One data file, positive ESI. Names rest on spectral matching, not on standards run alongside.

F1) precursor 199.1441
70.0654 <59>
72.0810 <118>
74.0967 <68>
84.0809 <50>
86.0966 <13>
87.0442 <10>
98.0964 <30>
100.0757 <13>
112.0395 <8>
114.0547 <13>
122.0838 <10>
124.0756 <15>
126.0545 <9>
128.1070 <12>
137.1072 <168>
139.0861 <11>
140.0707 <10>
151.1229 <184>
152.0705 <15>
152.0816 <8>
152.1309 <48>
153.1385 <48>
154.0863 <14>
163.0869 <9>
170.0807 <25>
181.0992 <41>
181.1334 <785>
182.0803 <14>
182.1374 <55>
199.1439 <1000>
Composition C10H19N2O2+; not identified further. (p = 0.98). Retention 28 s.
Assigned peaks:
70.0654 = C4H8N+
72.0810 = C4H10N+
74.0967 = C4H12N+
84.0809 = C5H10N+
137.1072 = C8H13N2+ (loss of C2H6O2)
151.1229 = C9H15N2+ (loss of CH4O2)
153.1385 = C9H17N2+ (loss of CH2O2)
181.1334 = C10H17N2O+ (loss of H2O)
199.1439 = C10H19N2O2+ (precursor)

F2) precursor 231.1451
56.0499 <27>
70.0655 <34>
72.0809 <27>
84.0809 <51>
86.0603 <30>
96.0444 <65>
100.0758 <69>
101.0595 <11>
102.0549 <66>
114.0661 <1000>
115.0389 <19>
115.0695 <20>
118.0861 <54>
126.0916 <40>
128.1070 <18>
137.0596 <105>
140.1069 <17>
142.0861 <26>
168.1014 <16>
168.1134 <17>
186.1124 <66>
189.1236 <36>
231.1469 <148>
Likely formula C9H18N4O3 ([M+H]+, ion C9H19N4O3+). Class: Carboxylic acids and derivatives. (p = 0.98). Retention 29 s.
Assigned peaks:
84.0809 = C5H10N+
96.0444 = C5H6NO+
100.0758 = C5H10NO+
102.0549 = C4H8NO2+
114.0661 = C4H8N3O+
118.0861 = C5H12NO2+
231.1469 = C9H19N4O3+ (precursor)
Chance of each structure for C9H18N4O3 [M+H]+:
CC(C)C(NC(=O)CN(C)C(=N)N)C(=O)O 0.39
CC(NC(=N)N)C(=O)NC(C(=O)O)C(C)C (in silico) 0.07
other 0.54

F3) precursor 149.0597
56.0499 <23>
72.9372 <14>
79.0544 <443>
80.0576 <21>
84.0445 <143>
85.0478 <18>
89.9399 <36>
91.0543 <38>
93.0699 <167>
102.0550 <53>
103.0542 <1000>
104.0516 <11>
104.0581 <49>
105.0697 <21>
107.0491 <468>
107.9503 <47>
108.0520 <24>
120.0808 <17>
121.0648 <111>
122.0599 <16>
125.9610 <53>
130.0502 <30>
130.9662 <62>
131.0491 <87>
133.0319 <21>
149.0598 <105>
Likely formula C9H8O2 ([M+H]+, ion C9H9O2+). (p = 0.98). Retention 29 s.
Assigned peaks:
79.0544 = C6H7+ (loss of C3H2O2)
93.0699 = C7H9+ (loss of C2O2)
103.0542 = C8H7+ (loss of CH2O2)
107.0491 = C7H7O+ (loss of C2H2O)
121.0648 = C8H9O+ (loss of CO)
131.0491 = C9H7O+ (loss of H2O)
149.0598 = C9H9O2+ (precursor)

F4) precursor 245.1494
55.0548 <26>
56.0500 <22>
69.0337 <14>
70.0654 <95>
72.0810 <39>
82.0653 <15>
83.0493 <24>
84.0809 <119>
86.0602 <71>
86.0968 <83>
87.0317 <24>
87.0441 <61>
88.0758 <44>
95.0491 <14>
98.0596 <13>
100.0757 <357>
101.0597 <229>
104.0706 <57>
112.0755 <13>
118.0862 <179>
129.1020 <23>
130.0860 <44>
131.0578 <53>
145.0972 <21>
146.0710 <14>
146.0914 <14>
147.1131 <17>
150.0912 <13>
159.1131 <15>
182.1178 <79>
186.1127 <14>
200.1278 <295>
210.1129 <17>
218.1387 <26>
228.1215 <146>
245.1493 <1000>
Composition C11H21N2O4+; not identified further. Class: Carboxylic acids and derivatives. (p = 1.00). Retention 30 s.
Assigned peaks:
55.0548 = C4H7+
56.0500 = C3H6N+
70.0654 = C4H8N+
72.0810 = C4H10N+
82.0653 = C5H8N+
83.0493 = C5H7O+
84.0809 = C5H10N+
86.0602 = C4H8NO+
86.0968 = C5H12N+
87.0441 = C4H7O2+
88.0758 = C4H10NO+
95.0491 = C6H7O+
100.0757 = C5H10NO+
101.0597 = C5H9O2+
104.0706 = C4H10NO2+
118.0862 = C5H12NO2+
129.1020 = C6H13N2O+
130.0860 = C6H12NO2+
145.0972 = C6H13N2O2+
147.1131 = C6H15N2O2+ (loss of C5H6O2)
159.1131 = C7H15N2O2+ (loss of C4H6O2)
182.1178 = C10H16NO2+ (loss of CH5NO2)
200.1278 = C10H18NO3+ (loss of CH3NO)
210.1129 = C11H16NO3+ (loss of H2O + NH3)
218.1387 = C10H20NO4+ (loss of HCN)
245.1493 = C11H21N2O4+ (precursor)

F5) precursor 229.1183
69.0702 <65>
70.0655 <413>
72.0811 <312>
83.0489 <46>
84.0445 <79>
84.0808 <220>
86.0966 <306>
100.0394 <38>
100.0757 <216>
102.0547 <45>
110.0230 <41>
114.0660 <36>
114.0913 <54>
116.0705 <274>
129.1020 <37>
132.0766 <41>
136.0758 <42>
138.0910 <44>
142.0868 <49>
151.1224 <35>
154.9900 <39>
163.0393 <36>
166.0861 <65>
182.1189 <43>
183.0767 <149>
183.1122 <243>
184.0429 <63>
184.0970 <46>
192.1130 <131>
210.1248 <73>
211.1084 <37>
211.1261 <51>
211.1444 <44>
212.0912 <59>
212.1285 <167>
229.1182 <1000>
Composition C10H17N2O4+; not identified further. Class: Carboxylic acids and derivatives. (p = 1.00). Retention 32 s.
Assigned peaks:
69.0702 = C5H9+
70.0655 = C4H8N+
72.0811 = C4H10N+
83.0489 = C5H7O+
84.0445 = C4H6NO+
84.0808 = C5H10N+
86.0966 = C5H12N+
100.0394 = C4H6NO2+
100.0757 = C5H10NO+
102.0547 = C4H8NO2+
110.0230 = C5H4NO2+
114.0913 = C6H12NO+
116.0705 = C5H10NO2+
129.1020 = C6H13N2O+
136.0758 = C8H10NO+ (loss of C2H7NO3)
138.0910 = C8H12NO+ (loss of C2H5NO3)
142.0868 = C7H12NO2+ (loss of C3H5NO2)
151.1224 = C9H15N2+ (loss of CH2O4)
166.0861 = C9H12NO2+ (loss of CH5NO2)
183.0767 = C8H11N2O3+ (loss of C2H6O)
183.1122 = C9H15N2O2+ (loss of CH2O2)
184.0970 = C9H14NO3+ (loss of CH3NO)
211.1084 = C10H15N2O3+ (loss of H2O)
212.0912 = C10H14NO4+ (loss of NH3)
229.1182 = C10H17N2O4+ (precursor)

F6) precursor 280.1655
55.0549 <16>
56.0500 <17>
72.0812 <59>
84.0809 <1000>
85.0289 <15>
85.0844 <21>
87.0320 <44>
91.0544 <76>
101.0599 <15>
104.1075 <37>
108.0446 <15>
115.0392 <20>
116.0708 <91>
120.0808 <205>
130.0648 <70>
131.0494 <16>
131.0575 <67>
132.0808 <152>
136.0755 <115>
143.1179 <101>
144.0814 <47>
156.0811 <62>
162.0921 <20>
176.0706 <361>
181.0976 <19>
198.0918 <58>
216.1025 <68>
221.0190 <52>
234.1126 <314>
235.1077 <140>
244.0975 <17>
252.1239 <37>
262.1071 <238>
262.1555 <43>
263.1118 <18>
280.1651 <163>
Composition C14H22N3O3+; not identified further. (p = 0.98). Retention 34 s.
Assigned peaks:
72.0812 = C4H10N+
84.0809 = C5H10N+
91.0544 = C7H7+
116.0708 = C5H10NO2+
120.0808 = C8H10N+
130.0648 = C9H8N+
132.0808 = C9H10N+
136.0755 = C8H10NO+
143.1179 = C7H15N2O+
144.0814 = C10H10N+
156.0811 = C11H10N+
176.0706 = C10H10NO2+
198.0918 = C13H12NO+ (loss of CH10N2O2)
216.1025 = C13H14NO2+ (loss of CH8N2O)
234.1126 = C13H16NO3+ (loss of CH6N2)
235.1077 = C12H15N2O3+ (loss of C2H7N)
262.1555 = C14H20N3O2+ (loss of H2O)
280.1651 = C14H22N3O3+ (precursor)

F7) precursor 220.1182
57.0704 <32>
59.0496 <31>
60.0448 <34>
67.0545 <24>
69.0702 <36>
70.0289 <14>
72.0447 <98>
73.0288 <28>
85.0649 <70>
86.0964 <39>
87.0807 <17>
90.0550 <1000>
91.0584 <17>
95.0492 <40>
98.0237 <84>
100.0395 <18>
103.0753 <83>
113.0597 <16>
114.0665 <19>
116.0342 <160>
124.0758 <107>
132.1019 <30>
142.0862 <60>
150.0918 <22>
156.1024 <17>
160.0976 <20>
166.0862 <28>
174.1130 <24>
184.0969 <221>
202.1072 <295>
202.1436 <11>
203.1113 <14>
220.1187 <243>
[M+H]+ of pantothenic acid (C9H17NO5); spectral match. CC(C)(CO)C(O)C(=O)NCCC(=O)O. Belongs to Organic oxygen compounds / Organooxygen compounds. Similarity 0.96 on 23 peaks. Retention 34 s.
Assigned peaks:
57.0704 = C4H9+
59.0496 = C3H7O+
67.0545 = C5H7+
69.0702 = C5H9+
70.0289 = C3H4NO+
72.0447 = C3H6NO+
73.0288 = C3H5O2+
85.0649 = C5H9O+
86.0964 = C5H12N+
87.0807 = C5H11O+
90.0550 = C3H8NO2+
95.0492 = C6H7O+
98.0237 = C4H4NO2+
100.0395 = C4H6NO2+
103.0753 = C5H11O2+ (piece *C(O)C(C)(C)CO)
113.0597 = C6H9O2+
116.0342 = C4H6NO3+ (piece *C(=O)NCCC(=O)O)
124.0758 = C7H10NO+ (loss of C2H8O4)
142.0862 = C7H12NO2+ (loss of C2H6O3)
156.1024 = C8H14NO2+ (loss of CH2O2 + H2O)
160.0976 = C7H14NO3+ (piece *CNC(=O)C(O)C(C)(C)CO)
166.0862 = C9H12NO2+ (loss of 3 H2O)
174.1130 = C8H16NO3+ (loss of CH2O2)
184.0969 = C9H14NO3+ (loss of 2 H2O)
202.1072 = C9H16NO4+ (loss of H2O)
220.1187 = C9H18NO5+ (precursor)

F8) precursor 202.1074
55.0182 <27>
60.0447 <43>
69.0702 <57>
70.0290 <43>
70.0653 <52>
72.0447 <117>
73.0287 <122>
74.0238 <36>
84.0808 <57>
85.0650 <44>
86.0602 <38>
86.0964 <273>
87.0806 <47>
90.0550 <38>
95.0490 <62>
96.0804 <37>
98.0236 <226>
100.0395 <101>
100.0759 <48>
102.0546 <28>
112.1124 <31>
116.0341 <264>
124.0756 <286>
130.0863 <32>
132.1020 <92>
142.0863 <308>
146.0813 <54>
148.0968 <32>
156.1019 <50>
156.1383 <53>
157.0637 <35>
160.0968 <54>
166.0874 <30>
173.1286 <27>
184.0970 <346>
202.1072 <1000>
Composition C9H16NO4+; not identified further. Class: Organooxygen compounds. (p = 1.00). Retention 34 s.
Assigned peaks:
55.0182 = C3H3O+
60.0447 = C2H6NO+
69.0702 = C5H9+
70.0290 = C3H4NO+
70.0653 = C4H8N+
72.0447 = C3H6NO+
73.0287 = C3H5O2+
74.0238 = C2H4NO2+
84.0808 = C5H10N+
85.0650 = C5H9O+
86.0602 = C4H8NO+
86.0964 = C5H12N+
87.0806 = C5H11O+
90.0550 = C3H8NO2+
95.0490 = C6H7O+
96.0804 = C6H10N+
98.0236 = C4H4NO2+
100.0395 = C4H6NO2+
100.0759 = C5H10NO+
102.0546 = C4H8NO2+
112.1124 = C7H14N+ (loss of C2H2O4)
116.0341 = C4H6NO3+ (loss of C5H10O)
124.0756 = C7H10NO+ (loss of C2H6O3)
130.0863 = C6H12NO2+ (loss of C3H4O2)
132.1020 = C6H14NO2+ (loss of C3H2O2)
142.0863 = C7H12NO2+ (loss of C2H4O2)
146.0813 = C6H12NO3+ (loss of C3H4O)
148.0968 = C6H14NO3+ (loss of C3H2O)
156.1019 = C8H14NO2+ (loss of CH2O2)
160.0968 = C7H14NO3+ (loss of C2H2O)
184.0970 = C9H14NO3+ (loss of H2O)
202.1072 = C9H16NO4+ (precursor)

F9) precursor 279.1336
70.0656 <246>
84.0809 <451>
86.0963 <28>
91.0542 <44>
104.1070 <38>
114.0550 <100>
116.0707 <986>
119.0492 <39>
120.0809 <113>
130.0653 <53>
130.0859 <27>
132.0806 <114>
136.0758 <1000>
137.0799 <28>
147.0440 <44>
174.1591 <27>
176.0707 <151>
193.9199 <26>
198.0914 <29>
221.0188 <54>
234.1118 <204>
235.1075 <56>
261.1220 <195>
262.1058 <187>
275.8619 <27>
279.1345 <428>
Level 3: C14H18N2O4 | [M+H]+ | tyrosyl-proline or isomer | NC(Cc1ccc(O)cc1)C(=O)N1CCCC1C(=O)O. Class: Organic acids and derivatives > Carboxylic acids and derivatives. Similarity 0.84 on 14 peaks. Retention 36 s.
Assigned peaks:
70.0656 = C4H8N+
84.0809 = C5H10N+
86.0963 = C5H12N+
91.0542 = C7H7+
114.0550 = C5H8NO2+
116.0707 = C5H10NO2+
119.0492 = C8H7O+
120.0809 = C8H10N+
130.0653 = C9H8N+
132.0806 = C9H10N+
136.0758 = C8H10NO+
147.0440 = C9H7O2+
176.0707 = C10H10NO2+
198.0914 = C13H12NO+ (loss of CH7NO3)
234.1118 = C13H16NO3+ (loss of CH3NO)
279.1345 = C14H19N2O4+ (precursor)

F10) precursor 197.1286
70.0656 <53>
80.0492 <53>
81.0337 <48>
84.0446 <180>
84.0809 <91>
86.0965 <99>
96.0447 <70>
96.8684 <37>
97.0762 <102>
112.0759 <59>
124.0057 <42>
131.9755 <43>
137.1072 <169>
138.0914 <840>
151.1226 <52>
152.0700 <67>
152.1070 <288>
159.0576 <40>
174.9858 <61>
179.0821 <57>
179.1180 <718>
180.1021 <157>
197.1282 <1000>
Composition C10H17N2O2+; not identified further. (p = 0.99). Retention 37 s.
Assigned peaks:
70.0656 = C4H8N+
80.0492 = C5H6N+
81.0337 = C5H5O+
84.0446 = C4H6NO+
84.0809 = C5H10N+
86.0965 = C5H12N+
96.0447 = C5H6NO+
97.0762 = C5H9N2+
112.0759 = C6H10NO+ (loss of C4H7NO)
137.1072 = C8H13N2+ (loss of C2H4O2)
138.0914 = C8H12NO+ (loss of C2H5NO)
151.1226 = C9H15N2+ (loss of CH2O2)
152.0700 = C8H10NO2+ (loss of C2H7N)
152.1070 = C9H14NO+ (loss of CH3NO)
179.1180 = C10H15N2O+ (loss of H2O)
180.1021 = C10H14NO2+ (loss of NH3)
197.1282 = C10H17N2O2+ (precursor)

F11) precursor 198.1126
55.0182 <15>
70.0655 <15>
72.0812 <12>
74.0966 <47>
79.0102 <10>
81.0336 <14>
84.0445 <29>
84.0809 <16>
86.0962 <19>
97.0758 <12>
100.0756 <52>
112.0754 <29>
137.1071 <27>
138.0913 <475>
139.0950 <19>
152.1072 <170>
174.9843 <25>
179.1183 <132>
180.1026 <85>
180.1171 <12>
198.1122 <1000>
Composition C10H16NO3+; not identified further. (p = 1.00). Retention 38 s.
Assigned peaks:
74.0966 = C4H12N+
84.0445 = C4H6NO+
100.0756 = C5H10NO+ (loss of C5H6O2)
112.0754 = C6H10NO+ (loss of C4H6O2)
138.0913 = C8H12NO+ (loss of C2H4O2)
152.1072 = C9H14NO+ (loss of CH2O2)
180.1026 = C10H14NO2+ (loss of H2O)
198.1122 = C10H16NO3+ (precursor)

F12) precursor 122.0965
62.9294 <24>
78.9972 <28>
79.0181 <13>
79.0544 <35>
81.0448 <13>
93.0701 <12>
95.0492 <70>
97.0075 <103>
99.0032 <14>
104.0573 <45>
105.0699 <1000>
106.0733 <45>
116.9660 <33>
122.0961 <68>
Composition C8H12N+; not identified further. Class: Benzene and substituted derivatives. Possibly formed in the source. (p = 1.00). Retention 39 s.
Assigned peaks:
105.0699 = C8H9+ (loss of NH3)
122.0961 = C8H12N+ (precursor)

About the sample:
Source: Rattus
MS platform: Q Exactive
Preparation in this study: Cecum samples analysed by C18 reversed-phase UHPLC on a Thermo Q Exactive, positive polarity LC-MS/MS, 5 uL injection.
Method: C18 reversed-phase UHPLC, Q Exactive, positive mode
Material: cecum
Data set: SEED - Rat Cecum
